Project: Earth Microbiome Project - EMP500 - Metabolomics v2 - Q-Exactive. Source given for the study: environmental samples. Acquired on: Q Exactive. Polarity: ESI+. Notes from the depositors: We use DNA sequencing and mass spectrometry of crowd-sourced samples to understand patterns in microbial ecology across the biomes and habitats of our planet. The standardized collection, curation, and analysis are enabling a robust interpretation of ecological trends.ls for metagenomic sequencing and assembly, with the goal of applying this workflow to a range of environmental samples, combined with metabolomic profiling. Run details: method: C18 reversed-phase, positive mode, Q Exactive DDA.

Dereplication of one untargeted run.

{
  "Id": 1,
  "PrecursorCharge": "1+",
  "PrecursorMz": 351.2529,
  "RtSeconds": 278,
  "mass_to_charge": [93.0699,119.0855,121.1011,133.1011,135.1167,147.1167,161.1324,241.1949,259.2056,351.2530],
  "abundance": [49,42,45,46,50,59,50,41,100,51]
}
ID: The ion is C21H35O4+.
Peak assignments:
- 93.0699: C7H9+
- 119.0855: C9H11+
- 147.1167: C11H15+
- 161.1324: C12H17+ loss of C9H18O4
- 241.1949: C18H25+ loss of C3H10O4
- 259.2056: C18H27O+ loss of C3H8O3
- 351.2530: C21H35O4+ precursor

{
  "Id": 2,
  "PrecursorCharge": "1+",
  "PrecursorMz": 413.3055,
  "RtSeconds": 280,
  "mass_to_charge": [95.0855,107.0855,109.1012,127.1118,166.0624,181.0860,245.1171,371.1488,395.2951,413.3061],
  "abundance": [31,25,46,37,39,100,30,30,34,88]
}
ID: The ion is C27H41O3+.
Peak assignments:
- 95.0855: C7H11+
- 107.0855: C8H11+
- 109.1012: C8H13+
- 127.1118: C8H15O+
- 166.0624: C9H10O3+•
- 181.0860: C10H13O3+
- 245.1171: C15H17O3+ loss of C12H24
- 395.2951: C27H39O2+ loss of H2O
- 413.3061: C27H41O3+ precursor

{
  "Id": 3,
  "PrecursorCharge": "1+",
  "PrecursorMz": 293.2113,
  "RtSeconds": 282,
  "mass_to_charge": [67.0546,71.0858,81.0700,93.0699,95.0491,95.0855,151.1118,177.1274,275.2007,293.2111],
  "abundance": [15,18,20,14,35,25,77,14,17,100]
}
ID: The ion is C18H29O3+.
Peak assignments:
- 67.0546: C5H7+
- 71.0858: C5H11+
- 81.0700: C6H9+
- 93.0699: C7H9+
- 95.0491: C6H7O+ loss of C12H22O2
- 95.0855: C7H11+ loss of C11H18O3
- 151.1118: C10H15O+ loss of C8H14O2
- 177.1274: C12H17O+ loss of C6H12O2
- 275.2007: C18H27O2+ loss of H2O
- 293.2111: C18H29O3+ precursor

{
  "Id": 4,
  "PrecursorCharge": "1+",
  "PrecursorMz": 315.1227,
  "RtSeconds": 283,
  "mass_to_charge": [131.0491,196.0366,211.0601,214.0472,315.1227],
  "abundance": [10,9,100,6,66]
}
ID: C18H19O5+; most likely C18H18O5 as [M+H]+. No structure assigned.
Peak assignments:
- 131.0491: C9H7O+ loss of C9H12O4
- 211.0601: C10H11O5+ loss of C8H8
- 315.1227: C18H19O5+ precursor

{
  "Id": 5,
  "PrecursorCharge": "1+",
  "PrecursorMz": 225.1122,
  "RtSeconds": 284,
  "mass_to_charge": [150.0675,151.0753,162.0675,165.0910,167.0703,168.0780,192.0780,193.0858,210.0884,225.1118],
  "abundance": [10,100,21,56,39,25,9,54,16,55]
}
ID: The ion is C12H17O4+.
Peak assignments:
- 151.0753: C9H11O2+ loss of C3H6O2
- 162.0675: C10H10O2+•
- 165.0910: C10H13O2+ loss of C2H4O2
- 167.0703: C9H11O3+ loss of C3H6O
- 168.0780: C9H12O3+•
- 193.0858: C11H13O3+ loss of CH4O
- 210.0884: C11H14O4+•
- 225.1118: C12H17O4+ precursor

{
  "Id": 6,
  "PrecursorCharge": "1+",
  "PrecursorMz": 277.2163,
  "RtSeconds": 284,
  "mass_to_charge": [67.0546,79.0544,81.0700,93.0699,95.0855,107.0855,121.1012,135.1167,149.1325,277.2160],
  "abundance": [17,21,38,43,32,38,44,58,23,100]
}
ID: The ion is C18H29O2+.
Peak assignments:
- 67.0546: C5H7+
- 79.0544: C6H7+ loss of C12H22O2
- 81.0700: C6H9+ loss of C12H20O2
- 93.0699: C7H9+ loss of C11H20O2
- 95.0855: C7H11+ loss of C11H18O2
- 107.0855: C8H11+ loss of C10H18O2
- 149.1325: C11H17+ loss of C7H12O2
- 277.2160: C18H29O2+ precursor

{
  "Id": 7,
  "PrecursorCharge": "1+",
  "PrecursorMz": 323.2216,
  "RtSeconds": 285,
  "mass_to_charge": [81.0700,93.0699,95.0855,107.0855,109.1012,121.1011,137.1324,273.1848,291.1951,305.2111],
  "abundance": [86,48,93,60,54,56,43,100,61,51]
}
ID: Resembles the [M+H-H2O]+ spectrum of FA 18:3;O2 (m/z 293.2111); the precursor differs by +CH2O. That gives C19H31O4+. Treat the relationship as a lead only.
Peak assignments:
- 81.0700: C6H9+
- 93.0699: C7H9+
- 95.0855: C7H11+
- 107.0855: C8H11+
- 109.1012: C8H13+
- 305.2111: C19H29O3+ loss of H2O

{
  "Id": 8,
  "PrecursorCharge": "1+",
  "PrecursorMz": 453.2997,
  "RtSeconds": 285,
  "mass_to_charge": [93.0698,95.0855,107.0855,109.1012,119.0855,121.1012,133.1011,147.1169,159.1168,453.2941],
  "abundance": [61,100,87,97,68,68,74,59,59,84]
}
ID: Level 3: related to the [M+H]+ ion of a known compound, CC1(C(=O)O)CCC2(C)CCC3(C)C(=C2C1)CC(=O)C1C2(C)CCC(=O)C(C)(C)C2CCC13C, with -CH4 (-16.0313 Da). That gives C29H40O4 ([M+H]+). The link is tentative.
Peak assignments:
- 93.0698: C7H9+
- 95.0855: C7H11+
- 107.0855: C8H11+
- 109.1012: C8H13+
- 119.0855: C9H11+
- 147.1169: C11H15+
- 159.1168: C12H15+

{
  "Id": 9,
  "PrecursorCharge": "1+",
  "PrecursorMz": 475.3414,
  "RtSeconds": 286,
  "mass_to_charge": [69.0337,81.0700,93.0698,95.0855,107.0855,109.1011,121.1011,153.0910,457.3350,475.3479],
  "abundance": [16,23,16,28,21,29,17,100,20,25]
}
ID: Ion formula probably C29H47O5+.
Peak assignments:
- 69.0337: C4H5O+
- 81.0700: C6H9+
- 93.0698: C7H9+
- 95.0855: C7H11+
- 107.0855: C8H11+
- 109.1011: C8H13+
- 153.0910: C9H13O2+

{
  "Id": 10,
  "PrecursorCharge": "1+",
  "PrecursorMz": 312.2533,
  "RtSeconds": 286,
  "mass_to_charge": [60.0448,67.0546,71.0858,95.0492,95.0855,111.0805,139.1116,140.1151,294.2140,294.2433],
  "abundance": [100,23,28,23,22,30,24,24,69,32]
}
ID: The ion is C18H34NO3+.
Peak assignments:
- 60.0448: C2H6NO+
- 67.0546: C5H7+
- 71.0858: C5H11+
- 95.0492: C6H7O+
- 95.0855: C7H11+
- 111.0805: C7H11O+
- 139.1116: C9H15O+ loss of C9H19NO2
- 294.2433: C18H32NO2+ loss of H2O

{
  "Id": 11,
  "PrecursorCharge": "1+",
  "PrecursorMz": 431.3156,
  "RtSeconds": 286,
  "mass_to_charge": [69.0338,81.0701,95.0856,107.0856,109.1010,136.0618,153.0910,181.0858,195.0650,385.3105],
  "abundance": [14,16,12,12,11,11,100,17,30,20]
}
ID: The ion is C27H43O4+.
Peak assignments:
- 69.0338: C4H5O+
- 81.0701: C6H9+
- 95.0856: C7H11+
- 107.0856: C8H11+
- 109.1010: C8H13+
- 153.0910: C9H13O2+
- 181.0858: C10H13O3+
- 195.0650: C10H11O4+
- 385.3105: C26H41O2+ loss of CH2O2

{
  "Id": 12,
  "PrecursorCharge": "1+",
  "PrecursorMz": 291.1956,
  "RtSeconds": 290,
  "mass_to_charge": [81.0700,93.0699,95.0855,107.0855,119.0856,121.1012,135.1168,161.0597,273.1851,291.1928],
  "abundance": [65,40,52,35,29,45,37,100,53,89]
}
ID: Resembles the [M+H-2H2O]+ spectrum of FA 18:2;O3 (m/z 293.2111); the precursor differs by -H2. That gives C18H27O3+. Treat the relationship as a lead only.
Peak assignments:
- 81.0700: C6H9+
- 93.0699: C7H9+ loss of C11H18O3
- 95.0855: C7H11+ loss of C11H16O3
- 107.0855: C8H11+ loss of C10H16O3
- 119.0856: C9H11+ loss of C9H16O3
- 273.1851: C18H25O2+ loss of H2O
- 291.1928: C18H27O3+ precursor

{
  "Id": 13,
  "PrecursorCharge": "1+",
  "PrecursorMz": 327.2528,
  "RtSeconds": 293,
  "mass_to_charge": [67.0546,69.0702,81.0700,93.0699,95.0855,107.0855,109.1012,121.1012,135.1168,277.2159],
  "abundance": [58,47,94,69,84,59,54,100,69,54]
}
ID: C19H35O4+; most likely C19H34O4 as [M+H]+. No structure assigned. Likely class: Fatty Acyls.
Peak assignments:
- 67.0546: C5H7+
- 69.0702: C5H9+
- 81.0700: C6H9+
- 93.0699: C7H9+
- 95.0855: C7H11+
- 107.0855: C8H11+
- 109.1012: C8H13+
- 277.2159: C18H29O2+ loss of CH6O2

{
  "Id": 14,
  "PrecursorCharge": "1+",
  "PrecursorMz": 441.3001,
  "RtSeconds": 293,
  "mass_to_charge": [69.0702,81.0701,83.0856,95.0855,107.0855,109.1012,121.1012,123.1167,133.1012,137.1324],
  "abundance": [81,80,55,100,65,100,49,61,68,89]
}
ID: The ion is C28H41O4+.
Peak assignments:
- 69.0702: C5H9+
- 81.0701: C6H9+
- 83.0856: C6H11+
- 95.0855: C7H11+
- 107.0855: C8H11+
- 109.1012: C8H13+
- 123.1167: C9H15+
- 137.1324: C10H17+

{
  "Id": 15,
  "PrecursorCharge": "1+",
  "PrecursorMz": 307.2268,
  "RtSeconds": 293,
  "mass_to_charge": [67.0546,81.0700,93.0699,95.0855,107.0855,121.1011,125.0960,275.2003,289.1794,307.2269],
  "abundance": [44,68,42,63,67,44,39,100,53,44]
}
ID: The ion is C19H31O3+.
Peak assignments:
- 67.0546: C5H7+
- 81.0700: C6H9+
- 93.0699: C7H9+
- 95.0855: C7H11+
- 107.0855: C8H11+
- 125.0960: C8H13O+ loss of C11H18O2
- 275.2003: C18H27O2+ loss of CH4O
- 307.2269: C19H31O3+ precursor

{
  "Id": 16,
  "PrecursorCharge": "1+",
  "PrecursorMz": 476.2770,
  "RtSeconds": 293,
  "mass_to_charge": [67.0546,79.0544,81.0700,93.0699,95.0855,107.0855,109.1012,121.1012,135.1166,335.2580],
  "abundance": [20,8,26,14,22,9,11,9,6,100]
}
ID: Lipid: LPE 18:3 (C23H42NO7P, [M+H]+).
Peak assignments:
- 67.0546: C5H7+
- 79.0544: C6H7+
- 81.0700: C6H9+
- 93.0699: C7H9+
- 95.0855: C7H11+
- 107.0855: C8H11+
- 109.1012: C8H13+
- 335.2580: C21H35O3+ loss of C2H8NO4P

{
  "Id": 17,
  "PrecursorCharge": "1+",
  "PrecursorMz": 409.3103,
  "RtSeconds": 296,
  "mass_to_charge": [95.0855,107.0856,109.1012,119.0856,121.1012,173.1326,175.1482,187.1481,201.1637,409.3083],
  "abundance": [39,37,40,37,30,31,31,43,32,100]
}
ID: The ion is C28H41O2+.
Peak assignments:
- 95.0855: C7H11+
- 107.0856: C8H11+
- 109.1012: C8H13+
- 119.0856: C9H11+
- 173.1326: C13H17+
- 175.1482: C13H19+
- 187.1481: C14H19+
- 201.1637: C15H21+
- 409.3083: C28H41O2+ precursor

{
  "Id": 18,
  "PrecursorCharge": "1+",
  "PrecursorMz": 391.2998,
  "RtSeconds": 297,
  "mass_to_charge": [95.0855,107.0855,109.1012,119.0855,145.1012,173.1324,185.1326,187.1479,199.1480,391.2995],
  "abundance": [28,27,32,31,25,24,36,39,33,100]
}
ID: Ion formula probably C28H39O+.
Peak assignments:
- 95.0855: C7H11+
- 107.0855: C8H11+
- 109.1012: C8H13+
- 119.0855: C9H11+
- 145.1012: C11H13+
- 173.1324: C13H17+
- 185.1326: C14H17+
- 187.1479: C14H19+
- 199.1480: C15H19+ loss of C13H20O
- 391.2995: C28H39O+ precursor

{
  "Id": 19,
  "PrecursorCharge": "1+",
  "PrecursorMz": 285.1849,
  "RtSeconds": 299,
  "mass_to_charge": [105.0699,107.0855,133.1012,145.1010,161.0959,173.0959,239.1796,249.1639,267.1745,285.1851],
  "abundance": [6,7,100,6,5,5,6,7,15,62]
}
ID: The ion is C19H25O2+.
Peak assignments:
- 105.0699: C8H9+ loss of C11H16O2
- 107.0855: C8H11+ loss of C11H14O2
- 145.1010: C11H13+ loss of C8H12O2
- 161.0959: C11H13O+ loss of C8H12O
- 173.0959: C12H13O+ loss of C7H12O
- 239.1796: C18H23+ loss of CH2O2
- 249.1639: C19H21+ loss of 2 H2O
- 267.1745: C19H23O+ loss of H2O
- 285.1851: C19H25O2+ precursor

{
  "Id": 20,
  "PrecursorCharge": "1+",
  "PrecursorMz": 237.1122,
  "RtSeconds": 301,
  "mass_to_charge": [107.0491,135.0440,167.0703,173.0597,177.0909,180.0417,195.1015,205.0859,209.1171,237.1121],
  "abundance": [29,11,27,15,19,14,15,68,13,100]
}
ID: The ion is C13H17O4+.
Peak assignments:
- 107.0491: C7H7O+ loss of C6H10O3
- 135.0440: C8H7O2+ loss of C5H10O2
- 167.0703: C9H11O3+ loss of C4H6O
- 173.0597: C11H9O2+ loss of C2H8O2
- 177.0909: C11H13O2+ loss of C2H4O2
- 180.0417: C9H8O4+•
- 195.1015: C11H15O3+ loss of C2H2O
- 205.0859: C12H13O3+ loss of CH4O
- 209.1171: C12H17O3+ loss of CO
- 237.1121: C13H17O4+ precursor
